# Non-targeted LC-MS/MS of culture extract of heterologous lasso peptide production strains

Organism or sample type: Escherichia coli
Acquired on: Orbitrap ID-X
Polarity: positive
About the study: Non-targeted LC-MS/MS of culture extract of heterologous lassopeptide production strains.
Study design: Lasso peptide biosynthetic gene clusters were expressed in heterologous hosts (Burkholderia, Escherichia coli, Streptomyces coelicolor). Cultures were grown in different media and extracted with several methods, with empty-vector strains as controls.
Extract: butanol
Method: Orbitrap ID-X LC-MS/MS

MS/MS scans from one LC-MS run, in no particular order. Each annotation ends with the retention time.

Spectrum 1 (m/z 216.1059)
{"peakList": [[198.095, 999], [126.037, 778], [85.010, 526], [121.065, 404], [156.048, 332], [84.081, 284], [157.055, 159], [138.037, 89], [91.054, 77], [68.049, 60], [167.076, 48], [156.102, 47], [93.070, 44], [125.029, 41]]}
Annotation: C10H18NO2S+; most likely C10H17NO2S as [M+H]+. No structure assigned. Class: Azoles. Confidence 0.99. Observed at 232 s.
Fragment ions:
68.049: C4H6N+
84.081: C5H10N+
85.010: C4H5S+
91.054: C7H7+
93.070: C7H9+
121.065: C8H9O+ (loss of C2H9NOS)
126.037: C6H8NS+ (loss of C4H10O2)
138.037: C7H8NS+ (loss of C3H10O2)
156.048: C7H10NOS+ (loss of C3H8O)
156.102: C8H14NO2+ (loss of C2H4S)
198.095: C10H16NOS+ (loss of H2O)

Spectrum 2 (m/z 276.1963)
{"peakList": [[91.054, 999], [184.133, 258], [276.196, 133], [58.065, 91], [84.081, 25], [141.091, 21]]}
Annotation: Ion formula C17H26NO2+; adduct and structure open. Class: Benzene and substituted derivatives. Confidence 0.98. Observed at 219 s.
Fragment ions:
58.065: C3H8N+
91.054: C7H7+
184.133: C10H18NO2+ (loss of C7H8)
276.196: precursor

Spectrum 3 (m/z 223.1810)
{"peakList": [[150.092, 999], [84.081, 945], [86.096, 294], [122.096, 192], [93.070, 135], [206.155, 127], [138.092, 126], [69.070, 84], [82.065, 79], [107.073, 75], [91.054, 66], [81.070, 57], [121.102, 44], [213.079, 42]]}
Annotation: C13H23N2O+; most likely C13H22N2O as [M+H]+. No structure assigned. Confidence 0.94. Observed at 212 s.
Fragment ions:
69.070: C5H9+
81.070: C6H9+
82.065: C5H8N+
84.081: C5H10N+
86.096: C5H12N+
91.054: C7H7+
93.070: C7H9+
122.096: C8H12N+
138.092: C8H12NO+ (loss of C5H11N)
150.092: C9H12NO+ (loss of C4H11N)
206.155: C13H20NO+ (loss of NH3)

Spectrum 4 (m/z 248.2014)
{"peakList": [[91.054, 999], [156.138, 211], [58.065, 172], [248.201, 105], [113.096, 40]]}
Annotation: C16H26NO+; most likely C16H26NO as [M]+. No structure assigned. Class: Benzene and substituted derivatives. Confidence 0.86. Observed at 233 s.
Fragment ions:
58.065: C3H8N+
91.054: C7H7+
113.096: C7H13O+
156.138: C9H18NO+ (loss of C7H8)
248.201: precursor
Possible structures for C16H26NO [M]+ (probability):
CC(=O)CCCCC[N+](C)(C)Cc1ccccc1 (in silico): 23%
other: 77%

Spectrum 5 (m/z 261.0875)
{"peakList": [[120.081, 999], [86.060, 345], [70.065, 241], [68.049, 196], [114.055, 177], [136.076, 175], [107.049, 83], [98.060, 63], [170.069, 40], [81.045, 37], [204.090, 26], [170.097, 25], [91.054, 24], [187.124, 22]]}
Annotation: C13H13N2O4+; most likely C13H12N2O4 as [M+H]+. No structure assigned. Confidence 0.82. Observed at 196 s.
Fragment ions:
68.049: C4H6N+
70.065: C4H8N+
86.060: C4H8NO+
98.060: C5H8NO+
107.049: C7H7O+
114.055: C5H8NO2+
120.081: C8H10N+
136.076: C8H10NO+

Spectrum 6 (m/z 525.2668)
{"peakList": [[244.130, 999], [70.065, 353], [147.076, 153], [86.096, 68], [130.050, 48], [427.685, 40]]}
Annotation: C23H37N6O8+; most likely C23H36N6O8 as [M+H]+. No structure assigned. Class: Polypeptides. Confidence 0.93. Observed at 192 s.
Fragment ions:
70.065: C4H8N+
86.096: C5H12N+
130.050: C5H8NO3+
147.076: C5H11N2O3+
244.130: C10H18N3O4+
Possible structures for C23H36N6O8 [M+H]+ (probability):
CC(C)CC(NC(=O)CNC(=O)C1CCC(=O)N1)C(=O)N1CCCC1C(=O)NC(CCC(N)=O)C(=O)O (in silico): 9%
CCC(C)C(NC(=O)CNC(=O)C1CCC(=O)N1)C(=O)N1CCCC1C(=O)NC(CCC(N)=O)C(=O)O (in silico): 4%
other: 87%

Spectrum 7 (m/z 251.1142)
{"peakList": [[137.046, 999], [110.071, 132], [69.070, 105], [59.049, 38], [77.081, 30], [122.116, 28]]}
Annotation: C11H15N4O3+; most likely C11H14N4O3 as [M+H]+. No structure assigned. Confidence 0.72. Observed at 218 s.
Fragment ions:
69.070: C5H9+
110.071: C5H8N3+
137.046: C5H5N4O+

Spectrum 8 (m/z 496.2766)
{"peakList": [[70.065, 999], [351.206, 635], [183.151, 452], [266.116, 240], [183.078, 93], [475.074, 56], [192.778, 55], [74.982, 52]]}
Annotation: C23H38N5O7+; most likely C23H37N5O7 as [M+H]+. No structure assigned. Class: Polypeptides. Confidence 0.93. Observed at 254 s.
Fragment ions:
70.065: C4H8N+
266.116: C15H14N4O+•
351.206: C22H27N2O2+
Possible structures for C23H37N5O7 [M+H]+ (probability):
CCC(C)C(NC(=O)C1CCCN1C(=O)CNC(=O)C1CCC(=O)N1)C(=O)NC(C(=O)O)C(C)C (in silico): 8%
CC(C)CC(NC(=O)C1CCCN1C(=O)CNC(=O)C1CCC(=O)N1)C(=O)NC(C(=O)O)C(C)C (in silico): 6%
other: 86%

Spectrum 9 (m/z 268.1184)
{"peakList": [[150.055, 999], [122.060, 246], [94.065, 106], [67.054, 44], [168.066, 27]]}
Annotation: Ion formula C13H18NO5+; adduct and structure open. Confidence 1.00. Observed at 230 s.
Fragment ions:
67.054: C5H7+
94.065: C6H8N+
122.060: C7H8NO+
150.055: C8H8NO2+

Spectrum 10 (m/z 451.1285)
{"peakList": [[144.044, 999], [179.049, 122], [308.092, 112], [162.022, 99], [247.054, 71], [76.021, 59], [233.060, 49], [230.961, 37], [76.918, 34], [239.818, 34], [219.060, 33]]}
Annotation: C19H23N4O7S+; most likely C19H22N4O7S as [M+H]+. No structure assigned. Class: Carboxylic acids and derivatives. Confidence 0.98. Observed at 241 s.
Fragment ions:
76.021: C2H6NS+
144.044: C9H6NO+
162.022: C5H8NO3S+
233.060: C16H9O2+
247.054: C12H11N2O2S+
Possible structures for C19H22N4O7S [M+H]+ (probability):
NC(CCC(=O)NC(CSC(=O)c1c[nH]c2ccccc12)C(=O)NCC(=O)O)C(=O)O (in silico): 12%
O=C(O)CNC(=O)C(CS)NC(=O)CCC(NC(=O)c1c[nH]c2ccccc12)C(=O)O (in silico): 8%
other: 80%

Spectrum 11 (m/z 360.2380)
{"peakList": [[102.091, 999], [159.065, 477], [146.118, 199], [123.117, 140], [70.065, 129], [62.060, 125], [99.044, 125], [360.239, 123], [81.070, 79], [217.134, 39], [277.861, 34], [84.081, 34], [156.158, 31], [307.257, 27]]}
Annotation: C18H34NO6+; most likely C18H33NO6 as [M+H]+. No structure assigned. Confidence 0.94. Observed at 207 s.
Fragment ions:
62.060: C2H8NO+
70.065: C4H8N+
81.070: C6H9+
99.044: C5H7O2+
102.091: C5H12NO+
123.117: C9H15+
146.118: C7H16NO2+
159.065: C7H11O4+
360.239: precursor
Possible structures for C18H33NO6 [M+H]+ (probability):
COC(=O)CCC(=O)OC1CC(C)(C)N(OCC(C)(C)O)C(C)(C)C1: 4%
CC(C)(O)CON1C(C)(C)CC(OC(=O)CCCC(=O)O)CC1(C)C: 3%
CC1(C)CC(O)CC(C)(C)N1CCOCCOC(=O)CCCC(=O)O (in silico): 3%
other: 90%

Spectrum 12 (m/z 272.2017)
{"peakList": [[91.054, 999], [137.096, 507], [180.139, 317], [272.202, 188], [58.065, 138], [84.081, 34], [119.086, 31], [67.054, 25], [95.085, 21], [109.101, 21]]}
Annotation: Ion formula C18H26NO+; adduct and structure open. Class: Benzene and substituted derivatives. Confidence 0.99. Observed at 252 s.
Fragment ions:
58.065: C3H8N+
91.054: C7H7+
137.096: C9H13O+
180.139: C11H18NO+ (loss of C7H8)
272.202: precursor

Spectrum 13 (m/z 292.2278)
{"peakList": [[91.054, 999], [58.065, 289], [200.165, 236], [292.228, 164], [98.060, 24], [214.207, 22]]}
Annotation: C18H30NO2+; most likely C18H30NO2 as [M]+. No structure assigned. Class: Benzene and substituted derivatives. Confidence 0.92. Observed at 250 s.
Fragment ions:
58.065: C3H8N+
91.054: C7H7+
200.165: C11H22NO2+ (loss of C7H8)
292.228: precursor
Possible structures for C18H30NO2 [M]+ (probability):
C[N+](C)(CCCCCCCCC(=O)O)Cc1ccccc1 (in silico): 13%
other: 87%

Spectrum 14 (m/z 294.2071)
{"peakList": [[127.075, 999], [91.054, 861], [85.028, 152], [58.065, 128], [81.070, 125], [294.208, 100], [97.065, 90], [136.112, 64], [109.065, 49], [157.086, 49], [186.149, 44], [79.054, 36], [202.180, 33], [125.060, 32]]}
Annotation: Ion formula C17H28NO3+; adduct and structure open. Confidence 1.00. Observed at 218 s.
Fragment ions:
58.065: C3H8N+
81.070: C6H9+
85.028: C4H5O2+
91.054: C7H7+
97.065: C6H9O+
109.065: C7H9O+
127.075: C7H11O2+
136.112: C9H14N+
157.086: C8H13O3+
186.149: C10H20NO2+
294.208: precursor

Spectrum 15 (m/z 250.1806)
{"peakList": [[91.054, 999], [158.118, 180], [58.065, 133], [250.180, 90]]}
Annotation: C15H24NO2+; most likely C15H24NO2 as [M]+. No structure assigned. Class: Benzene and substituted derivatives. Confidence 0.91. Observed at 197 s.
Fragment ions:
58.065: C3H8N+
91.054: C7H7+
158.118: C8H16NO2+ (loss of C7H8)
250.180: precursor
Possible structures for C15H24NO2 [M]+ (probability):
C[N+](C)(CCCCCC(=O)O)Cc1ccccc1 (in silico): 23%
other: 77%

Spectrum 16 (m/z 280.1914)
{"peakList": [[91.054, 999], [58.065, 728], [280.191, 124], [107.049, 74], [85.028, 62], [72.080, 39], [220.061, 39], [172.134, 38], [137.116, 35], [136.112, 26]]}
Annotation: Ion formula probably C16H26NO3+. Confidence 0.77. Observed at 196 s.
Fragment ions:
58.065: C3H8N+
85.028: C4H5O2+
91.054: C7H7+
107.049: C7H7O+
280.191: precursor

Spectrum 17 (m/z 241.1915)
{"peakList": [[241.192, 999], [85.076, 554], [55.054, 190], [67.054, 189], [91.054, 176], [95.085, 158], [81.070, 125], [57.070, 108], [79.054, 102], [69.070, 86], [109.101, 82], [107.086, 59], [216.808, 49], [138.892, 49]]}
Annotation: Ion formula C13H25N2O2+; adduct and structure open. Confidence 0.97. Observed at 246 s.
Fragment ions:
55.054: C4H7+
57.070: C4H9+
67.054: C5H7+
69.070: C5H9+
79.054: C6H7+
81.070: C6H9+
85.076: C4H9N2+
91.054: C7H7+
95.085: C7H11+
107.086: C8H11+
109.101: C8H13+
241.192: precursor

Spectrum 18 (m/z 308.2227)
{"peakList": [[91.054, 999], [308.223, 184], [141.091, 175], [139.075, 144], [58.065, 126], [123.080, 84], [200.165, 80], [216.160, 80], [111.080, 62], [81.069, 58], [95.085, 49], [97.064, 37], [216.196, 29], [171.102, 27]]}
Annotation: Ion formula probably C18H30NO3+. Confidence 0.80. Observed at 239 s.
Fragment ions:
58.065: C3H8N+
81.069: C6H9+
91.054: C7H7+
95.085: C7H11+
111.080: C7H11O+
123.080: C8H11O+
139.075: C8H11O2+
141.091: C8H13O2+
200.165: C11H22NO2+
216.160: C11H22NO3+ (loss of C7H8)
308.223: precursor

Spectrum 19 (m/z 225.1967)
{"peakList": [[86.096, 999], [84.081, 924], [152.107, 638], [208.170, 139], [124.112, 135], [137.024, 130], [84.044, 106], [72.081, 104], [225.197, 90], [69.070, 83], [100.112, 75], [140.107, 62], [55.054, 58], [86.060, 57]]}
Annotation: C13H25N2O+; most likely C13H24N2O as [M+H]+. No structure assigned. Confidence 0.90. Observed at 205 s.
Fragment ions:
55.054: C4H7+
69.070: C5H9+
72.081: C4H10N+
84.044: C4H6NO+
84.081: C5H10N+
86.060: C4H8NO+
86.096: C5H12N+
100.112: C6H14N+
124.112: C8H14N+
140.107: C8H14NO+ (loss of C5H11N)
152.107: C9H14NO+ (loss of C4H11N)
208.170: C13H22NO+ (loss of NH3)
225.197: precursor

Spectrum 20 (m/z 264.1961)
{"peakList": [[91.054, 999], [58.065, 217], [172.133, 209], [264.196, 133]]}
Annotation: C16H26NO2+; most likely C16H26NO2 as [M]+. No structure assigned. Class: Benzene and substituted derivatives. Confidence 0.91. Observed at 234 s.
Fragment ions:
58.065: C3H8N+
91.054: C7H7+
172.133: C9H18NO2+ (loss of C7H8)
264.196: precursor
Possible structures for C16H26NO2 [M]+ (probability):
C[N+](C)(CCCCCCC(=O)O)Cc1ccccc1 (in silico): 18%
other: 82%

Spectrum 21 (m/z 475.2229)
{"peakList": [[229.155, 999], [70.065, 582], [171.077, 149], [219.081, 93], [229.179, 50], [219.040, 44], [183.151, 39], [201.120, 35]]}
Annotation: Ion formula C20H35N4O7S+; adduct and structure open. Confidence 1.00. Observed at 234 s.
Fragment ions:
70.065: C4H8N+
171.077: C7H11N2O3+
219.040: C10H7N2O4+
229.155: C11H21N2O3+
229.179: C13H25O3+

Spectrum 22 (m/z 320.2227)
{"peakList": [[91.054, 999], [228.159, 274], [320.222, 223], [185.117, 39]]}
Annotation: Ion formula C19H30NO3+; adduct and structure open. Confidence 1.00. Observed at 260 s.
Fragment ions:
91.054: C7H7+
228.159: C12H22NO3+ (loss of C7H8)
320.222: precursor

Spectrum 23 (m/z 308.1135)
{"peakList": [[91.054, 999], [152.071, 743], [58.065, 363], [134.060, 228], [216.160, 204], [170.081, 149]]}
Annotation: Formula C15H17NO6 ([M+H]+), rings plus double bonds: 8. No structure assigned. Observed at 228 s.
Fragment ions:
58.065: C3H8N+
91.054: C7H7+
134.060: C8H8NO+
152.071: C8H10NO2+
170.081: C8H12NO3+

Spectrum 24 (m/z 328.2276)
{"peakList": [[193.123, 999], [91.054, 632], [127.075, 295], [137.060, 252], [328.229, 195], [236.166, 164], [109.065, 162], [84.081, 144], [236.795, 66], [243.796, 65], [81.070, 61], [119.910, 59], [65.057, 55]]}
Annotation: Ion formula C21H30NO2+; adduct and structure open. Confidence 0.97. Observed at 264 s.
Fragment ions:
81.070: C6H9+
84.081: C5H10N+
91.054: C7H7+
109.065: C7H9O+
127.075: C7H11O2+
137.060: C8H9O2+
193.123: C12H17O2+
328.229: precursor

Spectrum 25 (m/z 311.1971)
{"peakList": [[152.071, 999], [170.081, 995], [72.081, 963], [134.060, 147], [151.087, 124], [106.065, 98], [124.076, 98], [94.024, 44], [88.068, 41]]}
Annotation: Ion formula probably C16H27N2O4+. Confidence 0.73. Observed at 246 s.
Fragment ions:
72.081: C4H10N+
106.065: C7H8N+
124.076: C7H10NO+
134.060: C8H8NO+
151.087: C8H11N2O+
152.071: C8H10NO2+
170.081: C8H12NO3+

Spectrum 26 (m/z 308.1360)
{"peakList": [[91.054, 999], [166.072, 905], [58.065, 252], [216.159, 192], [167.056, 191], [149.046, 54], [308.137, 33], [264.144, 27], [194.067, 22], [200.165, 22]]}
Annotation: C13H18N5O4+; most likely C13H17N5O4 as [M+H]+. No structure assigned. Confidence 0.72. Observed at 212 s.
Fragment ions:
58.065: C3H8N+
91.054: C7H7+
149.046: C6H5N4O+
166.072: C6H8N5O+
167.056: C6H7N4O2+
308.137: precursor

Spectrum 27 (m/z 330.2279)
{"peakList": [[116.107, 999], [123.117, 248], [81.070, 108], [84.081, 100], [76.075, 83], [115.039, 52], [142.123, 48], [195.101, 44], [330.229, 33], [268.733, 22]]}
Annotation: C17H32NO5+; most likely C17H31NO5 as [M+H]+. No structure assigned. Class: Fatty Acyls. Confidence 0.97. Observed at 222 s.
Fragment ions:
76.075: C3H10NO+
81.070: C6H9+
84.081: C5H10N+
115.039: C5H7O3+
116.107: C6H14NO+
123.117: C9H15+
142.123: C8H16NO+
330.229: precursor
Possible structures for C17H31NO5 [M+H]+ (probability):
COCCN1C(C)(C)CC(OC(=O)CCCC(=O)O)CC1(C)C (in silico): 9%
COCCN1C(C)(C)CC(OC(=O)CCC(=O)OC)CC1(C)C (in silico): 6%
other: 85%

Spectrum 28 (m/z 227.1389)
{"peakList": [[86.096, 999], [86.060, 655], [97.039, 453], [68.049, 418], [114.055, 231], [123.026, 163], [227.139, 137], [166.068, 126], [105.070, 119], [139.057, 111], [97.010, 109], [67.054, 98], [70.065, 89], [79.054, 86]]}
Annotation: C11H19N2O3+; most likely C11H18N2O3 as [M+H]+. No structure assigned. Class: Carboxylic acids and derivatives. Confidence 0.99. Observed at 206 s.
Fragment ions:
67.054: C5H7+
68.049: C4H6N+
70.065: C4H8N+
79.054: C6H7+
86.060: C4H8NO+
86.096: C5H12N+
97.039: C4H5N2O+
105.070: C8H9+
114.055: C5H8NO2+
227.139: precursor
Possible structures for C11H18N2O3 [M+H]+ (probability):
CC(C)CC1NC(=O)C2C(O)CCN2C1=O: 12%
cyclo(L-Leu-L-4-Hyp), CC(C)CC1NC(=O)C2CC(O)CN2C1=O: 5%
other: 83%

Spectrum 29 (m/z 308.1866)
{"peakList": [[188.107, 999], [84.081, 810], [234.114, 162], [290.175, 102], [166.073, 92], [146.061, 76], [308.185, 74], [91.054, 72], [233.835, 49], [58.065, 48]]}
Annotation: C17H26NO4+; most likely C17H25NO4 as [M+H]+. No structure assigned. Confidence 0.73. Observed at 269 s.
Fragment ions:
58.065: C3H8N+
84.081: C5H10N+
91.054: C7H7+
146.061: C9H8NO+
188.107: C12H14NO+
290.175: C17H24NO3+ (loss of H2O)
308.185: precursor

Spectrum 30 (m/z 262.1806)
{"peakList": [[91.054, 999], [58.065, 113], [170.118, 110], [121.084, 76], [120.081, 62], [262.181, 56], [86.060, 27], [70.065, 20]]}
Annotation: Ion formula C16H24NO2+; adduct and structure open. Confidence 0.99. Observed at 216 s.
Fragment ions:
58.065: C3H8N+
91.054: C7H7+
120.081: C8H10N+
170.118: C9H16NO2+ (loss of C7H8)
262.181: precursor

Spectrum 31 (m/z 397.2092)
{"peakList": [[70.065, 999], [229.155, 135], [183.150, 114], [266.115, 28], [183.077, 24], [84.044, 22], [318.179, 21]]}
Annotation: C18H29N4O6+; most likely C18H28N4O6 as [M+H]+. No structure assigned. Class: Polypeptides. Confidence 0.90. Observed at 215 s.
Fragment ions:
70.065: C4H8N+
183.150: C10H19N2O+
Possible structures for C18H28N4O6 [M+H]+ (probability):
CCC(C)C(NC(=O)C1CCCN1C(=O)CNC(=O)C1CCC(=O)N1)C(=O)O (in silico): 11%
CC(C)CC(NC(=O)C1CCCN1C(=O)CNC(=O)C1CCC(=O)N1)C(=O)O (in silico): 3%
other: 86%

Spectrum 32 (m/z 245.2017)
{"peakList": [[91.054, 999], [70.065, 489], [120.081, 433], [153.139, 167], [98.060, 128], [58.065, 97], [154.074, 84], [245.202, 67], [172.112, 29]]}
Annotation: Ion formula C16H25N2+; adduct and structure open. Confidence 0.99. Observed at 251 s.
Fragment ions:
58.065: C3H8N+
70.065: C4H8N+
91.054: C7H7+
120.081: C8H10N+
153.139: C9H17N2+ (loss of C7H8)
245.202: precursor
